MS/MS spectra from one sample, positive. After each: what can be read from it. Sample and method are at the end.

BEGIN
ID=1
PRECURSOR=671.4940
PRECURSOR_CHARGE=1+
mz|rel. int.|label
177.113|3.74|
148.076|2.37|
133.086|25.81|C6H13O3+
117.091|4.93|C6H13O2+
97.102|2.30|
89.060|100.00|C4H9O2+
87.045|11.39|C4H7O2+
85.102|17.96|C6H13+
73.066|9.67|C4H9O+
71.086|25.61|C5H11+
69.071|2.91|
57.071|30.79|C4H9+
END
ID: The ion is C34H71O12+. Likely class: Organooxygen compounds. Estimated probability 0.96. RT 32.2 min.

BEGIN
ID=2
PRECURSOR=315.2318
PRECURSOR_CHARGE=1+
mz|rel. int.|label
315.232|6.45|C21H31O2+ precursor
279.209|2.75|
268.215|2.77|
255.175|3.49|
237.164|5.89|C18H21+ (loss of C3H10O2)
199.149|7.85|C15H19+ (loss of C6H12O2)
188.152|2.94|
187.149|32.45|C14H19+ (loss of C7H12O2)
185.133|2.64|
174.136|5.06|
173.133|72.46|C13H17+ (loss of C8H14O2)
171.117|2.90|
157.101|3.07|
148.121|6.34|
147.117|100.00|C11H15+ (loss of C10H16O2)
145.102|13.23|C11H13+ (loss of C10H18O2)
133.102|5.55|C10H13+ (loss of C11H18O2)
131.086|12.04|C10H11+ (loss of C11H20O2)
109.102|6.77|C8H13+
105.070|4.22|C8H9+
99.081|7.85|C6H11O+
97.102|5.00|C7H13+
95.086|3.35|
91.055|2.90|
83.086|3.86|
81.071|2.78|
69.071|4.43|C5H9+
57.071|4.36|C4H9+
END
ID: C21H31O2+; most likely C21H30O2 as [M+H]+. No structure assigned. Likely class: Prenol lipids. Estimated probability 0.99. RT 32.0 min.
Possible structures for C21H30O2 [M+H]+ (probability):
  0.13 Cc1cc2c(cc1C(C)C)CCC1C(C)(C(=O)O)CCCC21C
  0.05 Cc1c(C(C)C)ccc2c1CCC1C(C)(C(=O)O)CCCC21C
  0.04 CC(C)c1cc2c(cc1CO)C1(C)CCCC(C)(C=O)C1CC2
  0.04 CCC1(C(=O)O)CCCC2(C)c3ccc(C(C)C)cc3CCC12
  0.74 other

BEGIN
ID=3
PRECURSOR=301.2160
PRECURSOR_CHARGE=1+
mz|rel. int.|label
301.217|6.02|C20H29O2+ precursor
255.211|14.84|C19H27+ (loss of CH2O2)
241.159|4.72|C17H21O+ (loss of C3H8O)
225.098|20.19|
223.148|6.26|C17H19+ (loss of C3H10O2)
213.164|8.37|C16H21+ (loss of C4H8O2)
207.087|9.77|
199.148|5.02|C15H19+ (loss of C5H10O2)
187.149|4.64|C14H19+ (loss of C6H10O2)
185.133|19.29|C14H17+ (loss of C6H12O2)
174.136|8.18|
173.133|100.00|C13H17+ (loss of C7H12O2)
171.014|42.70|
165.978|52.90|
160.120|6.02|
159.117|98.34|C12H15+ (loss of C8H14O2)
155.019|7.60|
153.004|17.93|
147.117|12.51|C11H15+ (loss of C9H14O2)
143.086|6.71|C11H11+ (loss of C9H18O2)
134.105|6.54|
133.102|99.00|C10H13+ (loss of C10H16O2)
131.086|23.22|C10H11+ (loss of C10H18O2)
117.071|14.17|C9H9+ (loss of C11H20O2)
109.102|25.51|C8H13+ (loss of C12H16O2)
99.081|6.74|C6H11O+
95.086|8.03|C7H11+
83.086|6.32|C6H11+
END
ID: The ion is C20H29O2+. Likely class: Prenol lipids. Estimated probability 1.00. RT 30.9 min.

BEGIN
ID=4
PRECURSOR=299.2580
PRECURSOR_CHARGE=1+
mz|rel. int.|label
284.116|11.07|
245.227|7.81|
211.149|7.79|
199.966|7.32|
178.086|29.17|
165.164|7.76|C12H21+ (loss of C6H14O3)
155.107|8.06|
151.148|27.32|
149.133|21.30|C11H17+ (loss of C7H18O3)
148.076|18.88|
137.133|21.02|C10H17+ (loss of C8H18O3)
135.117|11.07|C10H15+ (loss of C8H20O3)
125.133|8.37|C9H17+ (loss of C9H18O3)
123.117|100.00|C9H15+ (loss of C9H20O3)
121.101|14.94|C9H13+ (loss of C9H22O3)
113.060|6.97|C6H9O2+ (loss of C12H26O)
111.117|36.67|C8H15+ (loss of C10H20O3)
109.102|79.74|C8H13+ (loss of C10H22O3)
107.086|11.08|C8H11+ (loss of C10H24O3)
97.102|24.49|C7H13+
95.086|49.90|C7H11+
85.102|9.27|C6H13+
85.066|9.66|C5H9O+
83.086|45.07|C6H11+
81.071|24.56|C6H9+
71.086|10.36|C5H11+
69.071|72.36|C5H9+
57.071|21.70|C4H9+
END
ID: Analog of S-Methoprene (COC(C)(C)CCCC(C)C=CC=C(C)CC(=O)OC(C)C); mass difference -12.0000, -C. So [M+H]+ of C18H34O3. The scaffold is a hypothesis. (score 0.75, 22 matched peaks). RT 27.3 min.

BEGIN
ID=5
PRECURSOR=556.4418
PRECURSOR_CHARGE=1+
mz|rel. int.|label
177.112|6.18|C8H17O4+
133.086|33.62|C6H13O3+
117.091|4.37|C6H13O2+
99.117|2.87|
97.102|2.61|
90.064|2.07|
89.060|100.00|C4H9O2+
87.045|4.91|C4H7O2+
85.102|18.85|C6H13+
73.066|6.63|C4H9O+
71.086|24.96|C5H11+
69.071|2.11|
57.071|28.30|C4H9+
END
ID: C28H62NO9+; most likely C28H58O9 as [M+NH4]+. No structure assigned. Likely class: Organooxygen compounds. Estimated probability 1.00. RT 33.3 min.
Possible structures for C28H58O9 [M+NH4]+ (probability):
  0.57 Octaethylene glycol monododecyl ether, CCCCCCCCCCCCOCCOCCOCCOCCOCCOCCOCCOCCO
  0.43 other

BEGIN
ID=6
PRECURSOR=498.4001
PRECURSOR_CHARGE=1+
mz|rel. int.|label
223.066|2.66|
177.112|8.54|C8H17O4+
174.988|3.11|
172.115|3.48|
133.086|45.07|C6H13O3+
117.092|3.91|
116.053|2.91|
99.118|2.68|
97.102|2.20|
90.064|2.07|
89.060|100.00|C4H9O2+
87.045|4.00|C4H7O2+
85.102|22.81|C6H13+
73.066|5.76|C4H9O+
71.086|19.41|C5H11+
57.071|23.90|C4H9+
END
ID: C25H56NO8+; most likely C25H52O8 as [M+NH4]+. No structure assigned. Likely class: Organooxygen compounds. Estimated probability 0.98. RT 30.1 min.
Possible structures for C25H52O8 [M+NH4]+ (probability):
  0.30 CCCCCCCCCCCOCCOCCOCCOCCOCCOCCOCCO
  0.70 other

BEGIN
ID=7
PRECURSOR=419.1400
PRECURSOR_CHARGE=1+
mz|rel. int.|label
343.096|2.14|
342.093|34.64|C14H14F6NO2+ (loss of C2H7NO2)
318.095|2.26|
299.106|4.12|
298.103|65.62|C13H14F6N+ (loss of C3H7NO4)
281.077|4.09|
228.033|3.80|
227.029|100.00|
149.024|2.53|
148.076|4.24|
130.087|4.49|C6H12NO2+
88.040|2.12|
57.071|2.06|
END
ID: C16H21F6N2O4+; most likely C16H17F6NO4 as [M+NH4]+. No structure assigned. Estimated probability 0.96. RT 26.9 min.
Possible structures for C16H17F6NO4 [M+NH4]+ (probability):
  0.16 COC(=O)C(NC(=O)OCc1cc(C(F)(F)F)cc(C(F)(F)F)c1)C(C)C (in silico)
  0.05 CCCC(NC(=O)OCc1cc(C(F)(F)F)cc(C(F)(F)F)c1)C(=O)OC (in silico)
  0.79 other

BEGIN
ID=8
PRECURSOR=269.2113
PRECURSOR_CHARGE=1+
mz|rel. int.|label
251.201|100.00|C16H27O2+ (loss of H2O)
223.206|45.39|
205.195|24.27|
191.180|27.47|
163.149|26.73|C12H19+ (loss of C4H10O3)
155.143|76.22|
151.149|17.19|C11H19+ (loss of C5H10O3)
149.133|29.86|C11H17+ (loss of C5H12O3)
137.133|56.20|C10H17+ (loss of C6H12O3)
135.117|33.18|C10H15+ (loss of C6H14O3)
127.112|22.89|C8H15O+ (loss of C8H14O2)
123.117|79.44|C9H15+ (loss of C7H14O3)
121.102|45.61|C9H13+ (loss of C7H16O3)
111.117|35.74|C8H15+ (loss of C8H14O3)
109.102|95.95|C8H13+ (loss of C8H16O3)
107.086|31.45|C8H11+ (loss of C8H18O3)
97.102|41.24|C7H13+ (loss of C9H16O3)
97.065|19.07|C6H9O+ (loss of C10H20O2)
95.086|87.50|C7H11+ (loss of C9H18O3)
85.102|48.80|C6H13+ (loss of C10H16O3)
85.065|16.49|C5H9O+ (loss of C11H20O2)
83.086|56.25|C6H11+ (loss of C10H18O3)
81.071|63.57|C6H9+ (loss of C10H20O3)
79.055|33.18|C6H7+ (loss of C10H22O3)
71.086|65.92|C5H11+ (loss of C11H18O3)
69.071|91.21|C5H9+
67.055|18.74|C5H7+
57.071|57.47|C4H9+
END
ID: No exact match. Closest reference: FA 16:1 ([M+H]+ 255.2319), shifted by +13.9793 (+O -H2). Likely C16H28O3, observed as [M+H]+. Likely change: CH2 oxidized to a carbonyl. Treat the relationship as a lead only. RT 28.7 min.

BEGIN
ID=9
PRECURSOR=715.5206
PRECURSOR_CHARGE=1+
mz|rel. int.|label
177.112|3.10|
148.076|3.35|
133.086|27.98|C6H13O3+
117.091|6.12|C6H13O2+
99.117|2.27|
97.102|2.62|
89.060|100.00|C4H9O2+
87.045|13.43|C4H7O2+
85.102|20.14|C6H13+
73.066|10.42|C4H9O+
71.086|26.07|C5H11+
69.071|2.86|
57.071|28.88|C4H9+
END
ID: The ion is C36H75O13+. Likely class: Organooxygen compounds. Estimated probability 0.97. RT 32.1 min.

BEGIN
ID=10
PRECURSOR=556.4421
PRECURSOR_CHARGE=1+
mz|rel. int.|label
177.112|5.58|C8H17O4+
133.086|36.06|C6H13O3+
117.091|4.23|C6H13O2+
97.102|2.25|
89.060|100.00|C4H9O2+
87.045|5.52|C4H7O2+
85.102|19.89|C6H13+
73.066|6.94|C4H9O+
71.086|25.49|C5H11+
69.071|2.29|
57.071|26.05|C4H9+
END
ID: C28H62NO9+; most likely C28H58O9 as [M+NH4]+. No structure assigned. Likely class: Organooxygen compounds. Estimated probability 1.00. RT 32.8 min.
Possible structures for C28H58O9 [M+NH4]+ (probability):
  0.57 Octaethylene glycol monododecyl ether, CCCCCCCCCCCCOCCOCCOCCOCCOCCOCCOCCOCCO
  0.43 other

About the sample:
Source given for the study: environmental samples
Method: hydroxyl derivatization
Study: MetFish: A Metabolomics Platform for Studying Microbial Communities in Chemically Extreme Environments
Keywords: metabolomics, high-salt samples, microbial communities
